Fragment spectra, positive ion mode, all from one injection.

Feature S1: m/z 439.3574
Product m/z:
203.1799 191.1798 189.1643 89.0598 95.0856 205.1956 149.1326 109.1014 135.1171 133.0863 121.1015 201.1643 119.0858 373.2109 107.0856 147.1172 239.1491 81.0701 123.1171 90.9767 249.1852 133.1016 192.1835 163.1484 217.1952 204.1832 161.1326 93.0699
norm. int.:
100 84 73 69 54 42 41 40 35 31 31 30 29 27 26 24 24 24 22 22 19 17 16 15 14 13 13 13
Ion formula C30H47O2+; adduct and structure open. Elutes at 390 s.
Fragment ions: 81.0701 C6H9+; 93.0699 C7H9+; 95.0856 C7H11+; 107.0856 C8H11+; 109.1014 C8H13+; 119.0858 C9H11+; 121.1015 C9H13+; 123.1171 C9H15+; 133.1016 C10H13+; 135.1171 C10H15+; 147.1172 C11H15+; 149.1326 C11H17+; 161.1326 C12H17+; 163.1484 C12H19+; 189.1643 C14H21+; 191.1798 C14H23+; 201.1643 C15H21+; 203.1799 C15H23+; 205.1956 C15H25+; 217.1952 C16H25+; 249.1852 C16H25O2+

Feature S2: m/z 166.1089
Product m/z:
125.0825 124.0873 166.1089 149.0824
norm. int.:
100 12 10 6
Ion formula C7H12N5+; adduct and structure open. Elutes at 467 s.
Fragment ions: 124.0873 C6H10N3+ (loss of CH2N2); 125.0825 C5H9N4+ (loss of C2H3N); 149.0824 C7H9N4+ (loss of NH3); 166.1089 C7H12N5+ precursor

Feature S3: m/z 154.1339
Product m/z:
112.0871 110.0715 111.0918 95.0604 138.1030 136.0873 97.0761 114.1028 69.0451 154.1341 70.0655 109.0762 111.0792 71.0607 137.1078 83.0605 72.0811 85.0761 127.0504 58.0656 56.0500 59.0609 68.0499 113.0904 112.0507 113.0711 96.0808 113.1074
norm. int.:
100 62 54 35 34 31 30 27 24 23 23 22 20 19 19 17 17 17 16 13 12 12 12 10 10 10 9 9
Likely formula C8H15N3 ([M+H]+, ion C8H16N3+). Elutes at 472 s.
Fragment ions: 56.0500 C3H6N+ (loss of C5H10N2); 58.0656 C3H8N+ (loss of C5H8N2); 59.0609 C2H7N2+ (loss of C6H9N); 68.0499 C4H6N+ (loss of C4H10N2); 69.0451 C3H5N2+ (loss of C5H11N); 70.0655 C4H8N+ (loss of C4H8N2); 71.0607 C3H7N2+ (loss of C5H9N); 72.0811 C4H10N+ (loss of C4H6N2); 83.0605 C4H7N2+ (loss of C4H9N); 85.0761 C4H9N2+ (loss of C4H7N); 95.0604 C5H7N2+ (loss of C3H9N); 96.0808 C6H10N+ (loss of C2H6N2); 97.0761 C5H9N2+ (loss of C3H7N); 109.0762 C6H9N2+ (loss of C2H7N); 110.0715 C5H8N3+ (loss of C3H8); 111.0918 C6H11N2+ (loss of C2H5N); 112.0871 C5H10N3+ (loss of C3H6); 113.1074 C6H13N2+ (loss of C2H3N); 114.1028 C5H12N3+ (loss of C3H4); 137.1078 C8H13N2+ (loss of NH3); 138.1030 C7H12N3+ (loss of CH4); 154.1341 C8H16N3+ precursor

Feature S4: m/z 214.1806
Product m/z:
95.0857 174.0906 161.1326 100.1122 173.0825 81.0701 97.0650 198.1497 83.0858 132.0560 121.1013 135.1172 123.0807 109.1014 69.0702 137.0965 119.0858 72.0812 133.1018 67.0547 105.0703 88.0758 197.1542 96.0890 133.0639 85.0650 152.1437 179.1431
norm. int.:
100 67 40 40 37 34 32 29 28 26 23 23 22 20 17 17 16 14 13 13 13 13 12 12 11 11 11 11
Ion formula C12H24NO2+; adduct and structure open. Elutes at 430 s.
Fragment ions: 67.0547 C5H7+; 69.0702 C5H9+; 81.0701 C6H9+; 83.0858 C6H11+; 85.0650 C5H9O+; 95.0857 C7H11+; 97.0650 C6H9O+; 105.0703 C8H9+; 109.1014 C8H13+; 119.0858 C9H11+ (loss of C3H13NO2); 121.1013 C9H13+ (loss of C3H11NO2); 133.1018 C10H13+ (loss of C2H11NO2); 135.1172 C10H15+ (loss of C2H9NO2); 137.0965 C9H13O+ (loss of C3H11NO); 152.1437 C10H18N+ (loss of C2H6O2); 161.1326 C12H17+ (loss of 2 H2O + NH3); 179.1431 C12H19O+ (loss of H2O + NH3); 197.1542 C12H21O2+ (loss of NH3); 198.1497 C11H20NO2+ (loss of CH4)

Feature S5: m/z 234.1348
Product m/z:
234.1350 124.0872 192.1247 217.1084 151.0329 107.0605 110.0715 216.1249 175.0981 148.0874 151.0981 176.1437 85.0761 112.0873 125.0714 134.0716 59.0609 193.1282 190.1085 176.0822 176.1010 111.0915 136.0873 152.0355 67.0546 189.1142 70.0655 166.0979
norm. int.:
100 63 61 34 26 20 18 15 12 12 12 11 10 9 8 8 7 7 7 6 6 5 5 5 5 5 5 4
Ion formula C11H16N5O+; adduct and structure open. Elutes at 497 s.
Fragment ions: 59.0609 C2H7N2+; 67.0546 C5H7+; 70.0655 C4H8N+; 85.0761 C4H9N2+; 107.0605 C6H7N2+; 110.0715 C5H8N3+; 111.0915 C6H11N2+; 112.0873 C5H10N3+; 124.0872 C6H10N3+; 125.0714 C6H9N2O+; 134.0716 C7H8N3+; 136.0873 C7H10N3+ (loss of C4H6N2O); 148.0874 C8H10N3+ (loss of C3H6N2O); 151.0981 C7H11N4+ (loss of C4H5NO); 166.0979 C8H12N3O+ (loss of C3H4N2); 175.0981 C9H11N4+ (loss of C2H5NO); 176.0822 C9H10N3O+ (loss of C2H6N2); 189.1142 C10H13N4+ (loss of CH3NO); 190.1085 C9H12N5+ (loss of C2H4O); 192.1247 C9H14N5+ (loss of C2H2O); 216.1249 C11H14N5+ (loss of H2O); 217.1084 C11H13N4O+ (loss of NH3); 234.1350 C11H16N5O+ precursor

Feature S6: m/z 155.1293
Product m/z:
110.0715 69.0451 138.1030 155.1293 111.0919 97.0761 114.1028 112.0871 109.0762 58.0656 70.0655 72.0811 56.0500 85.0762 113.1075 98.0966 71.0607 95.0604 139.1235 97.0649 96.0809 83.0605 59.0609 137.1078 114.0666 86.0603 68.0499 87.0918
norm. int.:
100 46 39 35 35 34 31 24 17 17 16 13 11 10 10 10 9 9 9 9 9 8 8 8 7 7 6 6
Ion formula C7H15N4+; adduct and structure open. Elutes at 489 s.
Fragment ions: 56.0500 C3H6N+ (loss of C4H9N3); 58.0656 C3H8N+ (loss of C4H7N3); 59.0609 C2H7N2+ (loss of C5H8N2); 68.0499 C4H6N+ (loss of C3H9N3); 69.0451 C3H5N2+ (loss of C4H10N2); 70.0655 C4H8N+ (loss of C3H7N3); 71.0607 C3H7N2+ (loss of C4H8N2); 72.0811 C4H10N+ (loss of C3H5N3); 83.0605 C4H7N2+ (loss of C3H8N2); 85.0762 C4H9N2+ (loss of C3H6N2); 87.0918 C4H11N2+ (loss of C3H4N2); 95.0604 C5H7N2+ (loss of C2H8N2); 96.0809 C6H10N+ (loss of CH5N3); 97.0761 C5H9N2+ (loss of C2H6N2); 98.0966 C6H12N+ (loss of CH3N3); 109.0762 C6H9N2+ (loss of CH6N2); 110.0715 C5H8N3+ (loss of C2H7N); 111.0919 C6H11N2+ (loss of CH4N2); 112.0871 C5H10N3+ (loss of C2H5N); 113.1075 C6H13N2+ (loss of CH2N2); 114.1028 C5H12N3+ (loss of C2H3N); 138.1030 C7H12N3+ (loss of NH3); 155.1293 C7H15N4+ precursor

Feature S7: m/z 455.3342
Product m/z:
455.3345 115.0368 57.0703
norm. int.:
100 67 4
Likely formula C24H48O6 ([M+Na]+, ion C24H48NaO6+). Elutes at 357 s.
Fragment ions: 57.0703 C4H9+; 115.0368 C3H8NaO3+; 455.3345 C24H48NaO6+ precursor

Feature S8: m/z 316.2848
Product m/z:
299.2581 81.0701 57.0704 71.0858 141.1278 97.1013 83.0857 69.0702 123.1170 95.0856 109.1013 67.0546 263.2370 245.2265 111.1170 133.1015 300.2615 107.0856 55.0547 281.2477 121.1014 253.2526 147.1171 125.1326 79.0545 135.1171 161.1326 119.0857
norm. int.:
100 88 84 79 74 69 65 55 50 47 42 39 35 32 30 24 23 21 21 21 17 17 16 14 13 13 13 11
Ion formula C18H38NO3+; adduct and structure open. Class: Fatty Acyls. Elutes at 364 s.
Fragment ions: 55.0547 C4H7+; 57.0704 C4H9+; 67.0546 C5H7+; 69.0702 C5H9+; 71.0858 C5H11+; 79.0545 C6H7+; 81.0701 C6H9+; 83.0857 C6H11+; 95.0856 C7H11+; 97.1013 C7H13+; 107.0856 C8H11+; 109.1013 C8H13+; 111.1170 C8H15+; 119.0857 C9H11+; 121.1014 C9H13+; 123.1170 C9H15+; 125.1326 C9H17+; 133.1015 C10H13+; 135.1171 C10H15+; 141.1278 C9H17O+; 147.1171 C11H15+; 161.1326 C12H17+; 245.2265 C18H29+ (loss of H9NO3); 253.2526 C17H33O+ (loss of CH5NO2); 263.2370 C18H31O+ (loss of 2 H2O + NH3); 281.2477 C18H33O2+ (loss of H2O + NH3); 299.2581 C18H35O3+ (loss of NH3)

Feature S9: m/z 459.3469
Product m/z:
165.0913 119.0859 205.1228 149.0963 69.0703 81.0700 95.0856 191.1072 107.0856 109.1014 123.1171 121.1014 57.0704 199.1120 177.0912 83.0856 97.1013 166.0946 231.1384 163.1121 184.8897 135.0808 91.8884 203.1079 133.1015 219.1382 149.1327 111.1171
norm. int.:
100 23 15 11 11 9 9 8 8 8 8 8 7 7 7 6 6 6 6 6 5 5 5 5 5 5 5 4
Ion formula C29H47O4+; adduct and structure open. Elutes at 400 s.
Fragment ions: 57.0704 C4H9+; 69.0703 C5H9+; 81.0700 C6H9+; 83.0856 C6H11+; 95.0856 C7H11+; 97.1013 C7H13+; 107.0856 C8H11+; 109.1014 C8H13+; 111.1171 C8H15+; 119.0859 C9H11+; 121.1014 C9H13+; 123.1171 C9H15+; 133.1015 C10H13+; 135.0808 C9H11O+; 149.0963 C10H13O+; 149.1327 C11H17+; 163.1121 C11H15O+; 165.0913 C10H13O2+; 177.0912 C11H13O2+; 191.1072 C12H15O2+; 199.1120 C14H15O+; 203.1079 C13H15O2+; 205.1228 C13H17O2+; 219.1382 C14H19O2+; 231.1384 C15H19O2+

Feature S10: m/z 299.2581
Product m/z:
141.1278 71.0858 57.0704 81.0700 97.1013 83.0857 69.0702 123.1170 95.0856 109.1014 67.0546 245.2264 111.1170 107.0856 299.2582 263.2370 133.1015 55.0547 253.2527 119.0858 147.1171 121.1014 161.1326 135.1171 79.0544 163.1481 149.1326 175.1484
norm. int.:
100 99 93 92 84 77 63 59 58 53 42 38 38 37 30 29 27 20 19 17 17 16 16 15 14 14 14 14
Ion formula C18H35O3+; adduct and structure open. Elutes at 365 s.
Fragment ions: 55.0547 C4H7+; 57.0704 C4H9+; 67.0546 C5H7+; 69.0702 C5H9+; 71.0858 C5H11+; 79.0544 C6H7+; 81.0700 C6H9+; 83.0857 C6H11+; 95.0856 C7H11+; 97.1013 C7H13+; 107.0856 C8H11+; 109.1014 C8H13+; 111.1170 C8H15+; 119.0858 C9H11+; 121.1014 C9H13+; 123.1170 C9H15+; 133.1015 C10H13+; 135.1171 C10H15+; 141.1278 C9H17O+; 147.1171 C11H15+; 149.1326 C11H17+; 161.1326 C12H17+; 163.1481 C12H19+; 245.2264 C18H29+ (loss of 3 H2O); 253.2527 C17H33O+ (loss of CH2O2); 263.2370 C18H31O+ (loss of 2 H2O); 299.2582 C18H35O3+ precursor

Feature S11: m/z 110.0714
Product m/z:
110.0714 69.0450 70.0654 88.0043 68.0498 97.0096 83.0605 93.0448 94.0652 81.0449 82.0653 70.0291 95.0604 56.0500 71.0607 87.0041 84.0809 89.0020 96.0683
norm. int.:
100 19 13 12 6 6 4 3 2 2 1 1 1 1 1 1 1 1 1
Ion formula C5H8N3+; adduct and structure open. Elutes at 493 s.
Fragment ions: 56.0500 C3H6N+ (loss of C2H2N2); 68.0498 C4H6N+ (loss of CH2N2); 69.0450 C3H5N2+ (loss of C2H3N); 70.0654 C4H8N+ (loss of CN2); 71.0607 C3H7N2+ (loss of C2HN); 81.0449 C4H5N2+ (loss of CH3N); 83.0605 C4H7N2+ (loss of HCN); 93.0448 C5H5N2+ (loss of NH3); 110.0714 C5H8N3+ precursor

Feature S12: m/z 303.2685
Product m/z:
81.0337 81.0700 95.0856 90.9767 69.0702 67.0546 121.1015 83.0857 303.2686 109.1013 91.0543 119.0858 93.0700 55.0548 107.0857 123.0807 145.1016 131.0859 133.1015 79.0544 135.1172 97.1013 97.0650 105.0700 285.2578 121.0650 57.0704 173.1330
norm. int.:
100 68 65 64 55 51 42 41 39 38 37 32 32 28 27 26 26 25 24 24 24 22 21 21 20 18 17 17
Ion formula C21H35O+; adduct and structure open. Elutes at 402 s.
Fragment ions: 55.0548 C4H7+; 57.0704 C4H9+; 67.0546 C5H7+; 69.0702 C5H9+; 79.0544 C6H7+; 81.0337 C5H5O+; 81.0700 C6H9+; 83.0857 C6H11+; 91.0543 C7H7+; 93.0700 C7H9+; 95.0856 C7H11+; 97.0650 C6H9O+; 97.1013 C7H13+; 105.0700 C8H9+; 107.0857 C8H11+; 109.1013 C8H13+; 119.0858 C9H11+; 121.0650 C8H9O+; 121.1015 C9H13+; 123.0807 C8H11O+; 131.0859 C10H11+; 133.1015 C10H13+; 135.1172 C10H15+; 145.1016 C11H13+; 173.1330 C13H17+; 285.2578 C21H33+ (loss of H2O); 303.2686 C21H35O+ precursor

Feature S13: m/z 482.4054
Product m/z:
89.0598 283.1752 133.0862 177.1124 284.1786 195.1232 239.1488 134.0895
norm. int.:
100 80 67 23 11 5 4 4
Likely formula C25H52O7 ([M+NH4]+, ion C25H56NO7+). Elutes at 375 s.
Candidates for C25H52O7 [M+NH4]+, with the chance of each: 28% CCCCCCCCCCCCCOCCOCCOCCOCCOCCOCCO; 6% CCCCCCCCCCCC(C)OCCOCCOCCOCCOCCOCCO (in silico); 66% none of these
Fragment ions: 195.1232 C8H19O5+; 239.1488 C10H23O6+; 283.1752 C12H27O7+

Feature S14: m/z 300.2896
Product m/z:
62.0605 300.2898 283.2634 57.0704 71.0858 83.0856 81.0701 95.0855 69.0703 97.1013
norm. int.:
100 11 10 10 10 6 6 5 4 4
Putatively Palmitoylethanolamide (C18H37NO2, [M+H]+): CCCCCCCCCCCCCCCC(=O)NCCO The spectrum does not place double bonds or branches. Elutes at 370 s.
Fragment ions: 57.0704 C4H9+; 62.0605 C2H8NO+; 69.0703 C5H9+; 71.0858 C5H11+; 81.0701 C6H9+; 83.0856 C6H11+; 95.0855 C7H11+; 97.1013 C7H13+; 283.2634 C18H35O2+ (loss of NH3); 300.2898 C18H38NO2+ precursor

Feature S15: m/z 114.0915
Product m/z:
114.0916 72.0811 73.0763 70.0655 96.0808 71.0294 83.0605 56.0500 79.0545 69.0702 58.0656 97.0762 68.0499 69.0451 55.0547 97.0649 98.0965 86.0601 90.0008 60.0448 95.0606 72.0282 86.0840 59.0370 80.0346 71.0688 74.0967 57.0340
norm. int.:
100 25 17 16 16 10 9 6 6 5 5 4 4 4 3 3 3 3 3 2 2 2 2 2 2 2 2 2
Ion formula C6H12NO+; adduct and structure open. Elutes at 394 s.
Fragment ions: 55.0547 C4H7+ (loss of C2H5NO); 56.0500 C3H6N+ (loss of C3H6O); 57.0340 C3H5O+ (loss of C3H7N); 58.0656 C3H8N+ (loss of C3H4O); 60.0448 C2H6NO+ (loss of C4H6); 68.0499 C4H6N+ (loss of C2H6O); 69.0702 C5H9+ (loss of CH3NO); 70.0655 C4H8N+ (loss of C2H4O); 72.0811 C4H10N+ (loss of C2H2O); 79.0545 C6H7+ (loss of H2O + NH3); 86.0601 C4H8NO+ (loss of C2H4); 96.0808 C6H10N+ (loss of H2O); 97.0649 C6H9O+ (loss of NH3); 114.0916 C6H12NO+ precursor

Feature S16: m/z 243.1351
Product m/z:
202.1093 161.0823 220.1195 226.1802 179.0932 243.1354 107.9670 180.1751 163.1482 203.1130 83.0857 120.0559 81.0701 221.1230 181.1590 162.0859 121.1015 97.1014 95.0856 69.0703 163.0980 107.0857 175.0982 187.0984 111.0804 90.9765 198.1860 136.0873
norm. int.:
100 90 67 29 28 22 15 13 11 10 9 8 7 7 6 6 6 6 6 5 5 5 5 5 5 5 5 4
Ion formula C12H15N6+; adduct and structure open. Another ion of the same compound would help confirm this. Elutes at 484 s.
Fragment ions: 69.0703 C5H9+; 81.0701 C6H9+; 83.0857 C6H11+; 95.0856 C7H11+; 107.0857 C8H11+; 120.0559 C6H6N3+; 136.0873 C7H10N3+; 161.0823 C8H9N4+ (loss of C4H6N2); 163.0980 C8H11N4+ (loss of C4H4N2); 175.0982 C9H11N4+ (loss of C3H4N2); 187.0984 C10H11N4+ (loss of C2H4N2); 202.1093 C10H12N5+ (loss of C2H3N); 243.1354 C12H15N6+ precursor

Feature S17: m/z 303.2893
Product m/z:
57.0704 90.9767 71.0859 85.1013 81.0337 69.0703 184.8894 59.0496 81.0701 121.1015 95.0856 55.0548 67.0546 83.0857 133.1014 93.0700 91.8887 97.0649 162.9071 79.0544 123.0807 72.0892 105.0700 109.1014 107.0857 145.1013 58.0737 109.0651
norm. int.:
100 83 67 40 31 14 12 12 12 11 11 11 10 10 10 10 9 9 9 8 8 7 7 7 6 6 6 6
Likely formula C18H38O3 ([M+H]+, ion C18H39O3+). Elutes at 409 s.
Fragment ions: 55.0548 C4H7+; 57.0704 C4H9+; 59.0496 C3H7O+; 67.0546 C5H7+; 69.0703 C5H9+; 71.0859 C5H11+; 79.0544 C6H7+; 81.0701 C6H9+; 83.0857 C6H11+; 85.1013 C6H13+; 93.0700 C7H9+; 95.0856 C7H11+; 97.0649 C6H9O+; 107.0857 C8H11+; 109.1014 C8H13+; 121.1015 C9H13+

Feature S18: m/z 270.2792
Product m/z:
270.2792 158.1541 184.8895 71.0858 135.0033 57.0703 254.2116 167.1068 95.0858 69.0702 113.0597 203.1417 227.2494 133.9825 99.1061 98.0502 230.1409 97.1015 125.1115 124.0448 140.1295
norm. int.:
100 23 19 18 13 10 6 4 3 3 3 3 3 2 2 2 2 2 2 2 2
Likely formula C17H35NO ([M+H]+, ion C17H36NO+). Elutes at 398 s.
Candidates for C17H35NO [M+H]+, with the chance of each: 14% N-octylnonanamide, CCCCCCCCNC(=O)CCCCCCCC; 12% N,N-bis(2-ethylhexyl)formamide, CCCCC(CC)CN(C=O)CC(CC)CCCC; 4% N,N-dioctylformamide, CCCCCCCCN(C=O)CCCCCCCC; 4% 7-methyl-N-octyloctanamide, CCCCCCCCNC(=O)CCCCCC(C)C; 66% none of these
Fragment ions: 57.0703 C4H9+; 69.0702 C5H9+; 71.0858 C5H11+; 95.0858 C7H11+; 97.1015 C7H13+; 158.1541 C9H20NO+; 270.2792 C17H36NO+ precursor

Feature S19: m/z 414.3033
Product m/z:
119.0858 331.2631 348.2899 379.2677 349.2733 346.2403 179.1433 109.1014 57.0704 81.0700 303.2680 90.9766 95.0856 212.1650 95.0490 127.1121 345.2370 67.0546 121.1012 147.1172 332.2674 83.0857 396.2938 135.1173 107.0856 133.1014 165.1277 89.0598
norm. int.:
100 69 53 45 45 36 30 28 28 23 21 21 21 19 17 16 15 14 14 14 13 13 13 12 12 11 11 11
Tentative composition C23H44NO3S+. Elutes at 366 s.
Fragment ions: 57.0704 C4H9+; 67.0546 C5H7+; 81.0700 C6H9+; 83.0857 C6H11+; 95.0490 C6H7O+; 95.0856 C7H11+; 107.0856 C8H11+; 109.1014 C8H13+; 119.0858 C9H11+; 121.1012 C9H13+; 127.1121 C8H15O+; 133.1014 C10H13+; 135.1173 C10H15+; 147.1172 C11H15+; 165.1277 C11H17O+; 179.1433 C12H19O+; 212.1650 C12H22NO2+; 303.2680 C21H35O+; 331.2631 C22H35O2+ (loss of CH9NOS); 348.2899 C22H38NO2+ (loss of CH6OS); 349.2733 C22H37O3+ (loss of CH7NS); 379.2677 C23H39O2S+ (loss of H2O + NH3); 396.2938 C23H42NO2S+ (loss of H2O)
